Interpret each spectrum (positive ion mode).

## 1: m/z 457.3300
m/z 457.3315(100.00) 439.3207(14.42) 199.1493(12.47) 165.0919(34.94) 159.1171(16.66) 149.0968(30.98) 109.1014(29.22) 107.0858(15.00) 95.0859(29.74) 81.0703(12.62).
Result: Ion formula probably C29H45O4+. Estimated probability 0.55. Eluted at 5.0 min.
Peak assignments: 81.0703 = C6H9+ | 95.0859 = C7H11+ | 107.0858 = C8H11+ | 109.1014 = C8H13+ | 149.0968 = C10H13O+ | 159.1171 = C12H15+ | 165.0919 = C10H13O2+ | 199.1493 = C15H19+ | 439.3207 = C29H43O3+ (loss of H2O) | 457.3315 = C29H45O4+ (precursor)

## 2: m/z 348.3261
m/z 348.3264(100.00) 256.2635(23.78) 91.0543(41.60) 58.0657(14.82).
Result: Composition C23H42NO+; not identified further. Likely class: Benzene and substituted derivatives. Estimated probability 1.00. Eluted at 5.0 min.
Peak assignments: 58.0657 = C3H8N+ | 91.0543 = C7H7+ | 256.2635 = C16H34NO+ (loss of C7H8) | 348.3264 = C23H42NO+ (precursor)

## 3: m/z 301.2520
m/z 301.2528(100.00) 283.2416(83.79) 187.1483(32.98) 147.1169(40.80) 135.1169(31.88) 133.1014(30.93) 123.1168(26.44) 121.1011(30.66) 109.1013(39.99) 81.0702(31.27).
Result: Composition C21H33O+; not identified further. Estimated probability 1.00. Eluted at 5.1 min.
Peak assignments: 81.0702 = C6H9+ | 109.1013 = C8H13+ | 121.1011 = C9H13+ | 123.1168 = C9H15+ | 133.1014 = C10H13+ | 135.1169 = C10H15+ | 147.1169 = C11H15+ | 187.1483 = C14H19+ | 283.2416 = C21H31+ (loss of H2O) | 301.2528 = C21H33O+ (precursor)

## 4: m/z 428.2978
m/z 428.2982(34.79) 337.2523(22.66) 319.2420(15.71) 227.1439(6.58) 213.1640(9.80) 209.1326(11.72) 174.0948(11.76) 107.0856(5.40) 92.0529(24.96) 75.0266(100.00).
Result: Ion formula probably C27H42NOS+. Estimated probability 0.51. Eluted at 5.1 min.
Peak assignments: 75.0266 = C3H7S+ | 92.0529 = C3H10NS+ | 107.0856 = C8H11+ | 174.0948 = C8H16NOS+ | 209.1326 = C16H17+ | 213.1640 = C16H21+ | 227.1439 = C16H19O+ | 319.2420 = C24H31+ | 337.2523 = C24H33O+ (loss of C3H9NS) | 428.2982 = C27H42NOS+ (precursor)
Chance of each structure for C27H45NO3S [M+H-2H2O]+: CSCCNC(=O)CCC(C)C1CCC2C3C=CC4CC(O)CCC4(C)C3CC(O)C12C (in silico) (19%) | none of these (81%)

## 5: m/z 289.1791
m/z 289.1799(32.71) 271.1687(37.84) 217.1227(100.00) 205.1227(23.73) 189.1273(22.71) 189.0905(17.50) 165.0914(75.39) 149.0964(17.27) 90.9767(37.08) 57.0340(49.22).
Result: Composition C18H25O3+; not identified further. Estimated probability 0.99. Eluted at 5.2 min.
Peak assignments: 57.0340 = C3H5O+ | 149.0964 = C10H13O+ | 165.0914 = C10H13O2+ | 189.0905 = C12H13O2+ | 189.1273 = C13H17O+ | 205.1227 = C13H17O2+ (loss of C5H8O) | 217.1227 = C14H17O2+ (loss of C4H8O) | 271.1687 = C18H23O2+ (loss of H2O) | 289.1799 = C18H25O3+ (precursor)

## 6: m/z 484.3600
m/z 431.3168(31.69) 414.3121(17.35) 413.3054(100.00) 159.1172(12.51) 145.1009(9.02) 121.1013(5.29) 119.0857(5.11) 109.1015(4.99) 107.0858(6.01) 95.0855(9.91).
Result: C27H50NO6+; most likely C27H46O6 as [M+NH4]+. No structure assigned. Likely class: Steroids and steroid derivatives. Estimated probability 0.96. Eluted at 5.2 min.
Peak assignments: 95.0855 = C7H11+ | 107.0858 = C8H11+ | 109.1015 = C8H13+ | 119.0857 = C9H11+ | 121.1013 = C9H13+ | 145.1009 = C11H13+ | 159.1172 = C12H15+ | 413.3054 = C27H41O3+ (loss of H9NO3) | 414.3121 = C27H42O3+• | 431.3168 = C27H43O4+ (loss of 2 H2O + NH3)
Chance of each structure for C27H46O6 [M+NH4]+: CC(CCC(O)C(C)C(=O)O)C1CCC2C3C(O)CC4CC(O)CCC4(C)C3CC(O)C12C (13%) | CC(CCCC(C)(O)C(=O)O)C1CCC2C3C(O)CC4CC(O)CCC4(C)C3CC(O)C12C (11%) | CC(CCC(O)C(C)C(=O)O)C1C(O)CC2C3C(O)CC4CC(O)CCC4(C)C3CCC21C (3%) | none of these (73%)

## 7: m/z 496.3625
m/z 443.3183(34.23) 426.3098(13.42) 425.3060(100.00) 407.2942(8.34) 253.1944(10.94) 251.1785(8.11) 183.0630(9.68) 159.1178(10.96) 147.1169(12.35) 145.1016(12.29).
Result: C28H50NO6+; most likely C28H46O6 as [M+NH4]+. No structure assigned. Likely class: Steroids and steroid derivatives. Estimated probability 0.92. Eluted at 5.2 min.
Peak assignments: 145.1016 = C11H13+ | 147.1169 = C11H15+ | 159.1178 = C12H15+ | 253.1944 = C19H25+ | 407.2942 = C28H39O2+ (loss of H11NO4) | 425.3060 = C28H41O3+ (loss of H9NO3)
Chance of each structure for C28H46O6 [M+NH4]+: CC(CC=CC(CO)CC(=O)O)C1CCC2C3C(O)CC4CC(O)CCC4(C)C3CC(O)C12C (17%) | none of these (83%)

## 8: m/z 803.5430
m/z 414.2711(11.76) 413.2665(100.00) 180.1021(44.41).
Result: Composition C48H76NaO8+; not identified further. Estimated probability 0.96. Eluted at 5.2 min.
Peak assignments: 413.2665 = C24H38NaO4+

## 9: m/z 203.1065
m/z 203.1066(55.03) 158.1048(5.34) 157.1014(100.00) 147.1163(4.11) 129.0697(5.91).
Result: Composition C13H15O2+; not identified further. Estimated probability 0.99. Eluted at 5.2 min.
Peak assignments: 129.0697 = C10H9+ (loss of C3H6O2) | 147.1163 = C11H15+ (loss of C2O2) | 157.1014 = C12H13+ (loss of CH2O2) | 203.1066 = C13H15O2+ (precursor)

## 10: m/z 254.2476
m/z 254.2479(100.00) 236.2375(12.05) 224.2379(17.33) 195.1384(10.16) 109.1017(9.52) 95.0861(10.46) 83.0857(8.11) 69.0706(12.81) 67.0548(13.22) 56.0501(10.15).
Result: Composition C16H32NO+; not identified further. Estimated probability 1.00. Eluted at 5.2 min.
Peak assignments: 56.0501 = C3H6N+ | 67.0548 = C5H7+ | 69.0706 = C5H9+ | 83.0857 = C6H11+ | 95.0861 = C7H11+ | 109.1017 = C8H13+ | 224.2379 = C15H30N+ (loss of CH2O) | 236.2375 = C16H30N+ (loss of H2O) | 254.2479 = C16H32NO+ (precursor)

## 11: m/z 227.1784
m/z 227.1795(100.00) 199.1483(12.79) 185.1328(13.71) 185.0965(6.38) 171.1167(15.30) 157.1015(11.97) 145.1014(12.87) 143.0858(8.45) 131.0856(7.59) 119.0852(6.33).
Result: Composition C17H23+; not identified further. Estimated probability 1.00. Eluted at 5.4 min.
Peak assignments: 119.0852 = C9H11+ | 131.0856 = C10H11+ (loss of C7H12) | 143.0858 = C11H11+ (loss of C6H12) | 145.1014 = C11H13+ (loss of C6H10) | 157.1015 = C12H13+ (loss of C5H10) | 171.1167 = C13H15+ (loss of C4H8) | 185.1328 = C14H17+ (loss of C3H6) | 199.1483 = C15H19+ (loss of C2H4) | 227.1795 = C17H23+ (precursor)

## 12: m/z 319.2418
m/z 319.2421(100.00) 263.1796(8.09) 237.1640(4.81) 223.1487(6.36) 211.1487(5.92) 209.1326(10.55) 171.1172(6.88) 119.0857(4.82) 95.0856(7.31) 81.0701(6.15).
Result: Composition C24H31+; not identified further. Estimated probability 0.90. Eluted at 5.4 min.
Peak assignments: 81.0701 = C6H9+ | 95.0856 = C7H11+ | 119.0857 = C9H11+ | 171.1172 = C13H15+ | 209.1326 = C16H17+ | 211.1487 = C16H19+ | 223.1487 = C17H19+ (loss of C7H12) | 237.1640 = C18H21+ (loss of C6H10) | 263.1796 = C20H23+ (loss of C4H8) | 319.2421 = C24H31+ (precursor)

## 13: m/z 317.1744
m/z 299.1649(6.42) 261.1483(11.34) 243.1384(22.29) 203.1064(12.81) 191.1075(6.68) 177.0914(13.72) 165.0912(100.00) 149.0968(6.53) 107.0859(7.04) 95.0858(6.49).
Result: Composition C19H25O4+; not identified further. Likely class: Benzopyrans. Estimated probability 1.00. Eluted at 5.5 min.
Peak assignments: 95.0858 = C7H11+ | 107.0859 = C8H11+ | 149.0968 = C10H13O+ | 165.0912 = C10H13O2+ | 177.0914 = C11H13O2+ | 191.1075 = C12H15O2+ | 203.1064 = C13H15O2+ | 243.1384 = C16H19O2+ (loss of C3H6O2) | 261.1483 = C16H21O3+ (loss of C3H4O) | 299.1649 = C19H23O3+ (loss of H2O)

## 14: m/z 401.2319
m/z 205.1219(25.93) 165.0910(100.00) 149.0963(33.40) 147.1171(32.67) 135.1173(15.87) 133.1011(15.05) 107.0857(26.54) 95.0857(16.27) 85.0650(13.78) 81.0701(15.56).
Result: Composition C24H33O5+; not identified further. Likely class: Prenol lipids. Estimated probability 0.95. Eluted at 5.5 min.
Peak assignments: 81.0701 = C6H9+ | 85.0650 = C5H9O+ | 95.0857 = C7H11+ | 107.0857 = C8H11+ | 133.1011 = C10H13+ | 135.1173 = C10H15+ | 147.1171 = C11H15+ | 149.0963 = C10H13O+ | 165.0910 = C10H13O2+ | 205.1219 = C13H17O2+

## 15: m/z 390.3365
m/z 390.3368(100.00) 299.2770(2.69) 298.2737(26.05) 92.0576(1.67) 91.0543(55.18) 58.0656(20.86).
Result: C25H44NO2+; most likely C25H44NO2 as [M]+. No structure assigned. Likely class: Benzene and substituted derivatives. Estimated probability 0.96. Eluted at 5.5 min.
Peak assignments: 58.0656 = C3H8N+ | 91.0543 = C7H7+ | 298.2737 = C18H36NO2+ (loss of C7H8) | 390.3368 = C25H44NO2+ (precursor)
Chance of each structure for C25H44NO2 [M]+: C[N+](C)(CCCCCCCCCCCCCCCC(=O)O)Cc1ccccc1 (in silico) (20%) | COC(=O)CCCCCCCCCCCCCC[N+](C)(C)Cc1ccccc1 (in silico) (3%) | none of these (77%)

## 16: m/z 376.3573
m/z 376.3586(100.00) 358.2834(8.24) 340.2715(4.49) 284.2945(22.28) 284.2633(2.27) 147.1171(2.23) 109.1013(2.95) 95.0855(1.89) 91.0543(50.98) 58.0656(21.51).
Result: C25H46NO+; most likely C25H46NO as [M]+. No structure assigned. Likely class: Benzene and substituted derivatives. Estimated probability 0.94. Eluted at 5.7 min.
Peak assignments: 58.0656 = C3H8N+ | 91.0543 = C7H7+ | 109.1013 = C8H13+ | 147.1171 = C11H15+ | 284.2945 = C18H38NO+ (loss of C7H8) | 376.3586 = C25H46NO+ (precursor)
Chance of each structure for C25H46NO [M]+: C[N+](C)(CCCCCCCCCCCCCCCCO)Cc1ccccc1 (in silico) (18%) | none of these (82%)

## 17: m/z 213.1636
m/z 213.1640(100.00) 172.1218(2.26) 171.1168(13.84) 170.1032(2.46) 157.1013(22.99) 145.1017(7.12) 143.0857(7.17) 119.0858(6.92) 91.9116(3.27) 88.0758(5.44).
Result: Composition C16H21+; not identified further. Estimated probability 1.00. Eluted at 5.8 min.
Peak assignments: 119.0858 = C9H11+ (loss of C7H10) | 143.0857 = C11H11+ (loss of C5H10) | 145.1017 = C11H13+ (loss of C5H8) | 157.1013 = C12H13+ (loss of C4H8) | 171.1168 = C13H15+ (loss of C3H6) | 213.1640 = C16H21+ (precursor)
Chance of each structure for C16H22O [M+H-H2O]+: 1,4a-dimethyl-2,3,4,9,10,10a-hexahydrophenanthren-1-ol, CC1(O)CCCC2(C)c3ccccc3CCC12 (13%) | 1,1,4a-trimethyl-3,4,9,9a-tetrahydro-2H-fluoren-9-ol, CC1(C)CCCC2(C)c3ccccc3C(O)C12 (7%) | 2,4a-dimethyl-1,3,4,9,10,10a-hexahydrophenanthren-2-ol, CC1(O)CCC2(C)c3ccccc3CCC2C1 (5%) | none of these (75%)

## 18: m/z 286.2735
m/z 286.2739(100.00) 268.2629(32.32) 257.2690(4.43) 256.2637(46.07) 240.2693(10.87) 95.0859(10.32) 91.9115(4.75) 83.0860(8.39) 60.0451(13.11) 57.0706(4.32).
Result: C17H36NO2+; most likely C17H35NO2 as [M+H]+. No structure assigned. Estimated probability 0.71. Eluted at 5.8 min.
Peak assignments: 57.0706 = C4H9+ | 60.0451 = C2H6NO+ | 83.0860 = C6H11+ | 95.0859 = C7H11+ | 240.2693 = C16H34N+ (loss of CH2O2) | 256.2637 = C16H34NO+ (loss of CH2O) | 268.2629 = C17H34NO+ (loss of H2O) | 286.2739 = C17H36NO2+ (precursor)
Chance of each structure for C17H35NO2 [M+H]+: 3-dehydro-15-methylhexadecasphinganine, CC(C)CCCCCCCCCCCC(=O)C(N)CO (14%) | 2-amino-1-hydroxyheptadecan-3-one, CCCCCCCCCCCCCCC(=O)C(N)CO (4%) | none of these (82%)

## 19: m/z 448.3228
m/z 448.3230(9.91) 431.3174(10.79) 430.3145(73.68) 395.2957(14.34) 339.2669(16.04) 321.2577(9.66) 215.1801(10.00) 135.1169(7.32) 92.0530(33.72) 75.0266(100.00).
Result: Ion formula probably C27H46NO2S+. Estimated probability 0.84. Eluted at 6.0 min.
Peak assignments: 75.0266 = C3H7S+ | 92.0530 = C3H10NS+ | 135.1169 = C10H15+ | 215.1801 = C16H23+ | 321.2577 = C24H33+ | 430.3145 = C27H44NOS+ (loss of H2O) | 448.3230 = C27H46NO2S+ (precursor)

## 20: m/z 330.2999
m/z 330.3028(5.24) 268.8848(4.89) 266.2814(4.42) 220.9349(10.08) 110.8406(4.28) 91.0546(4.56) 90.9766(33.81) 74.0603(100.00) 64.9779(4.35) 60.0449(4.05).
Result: Composition C19H40NO3+; not identified further. Estimated probability 0.99. Eluted at 6.0 min.
Peak assignments: 60.0449 = C2H6NO+ | 74.0603 = C3H8NO+ | 91.0546 = C7H7+ | 330.3028 = C19H40NO3+ (precursor)
Chance of each structure for C19H39NO3 [M+H]+: CCCCCCCCCCCCCCCNC(C(=O)O)C(C)O (11%) | none of these (89%)

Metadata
Source: Rattus norvegicus
Instrument: Q Exactive
Preparation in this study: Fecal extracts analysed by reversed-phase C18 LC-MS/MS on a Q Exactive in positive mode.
Sample metadata: setting: chronic disruption of rhythms; material: feces; treatment: prebiotic diet
Project: ONR Primary - Rat - fecal
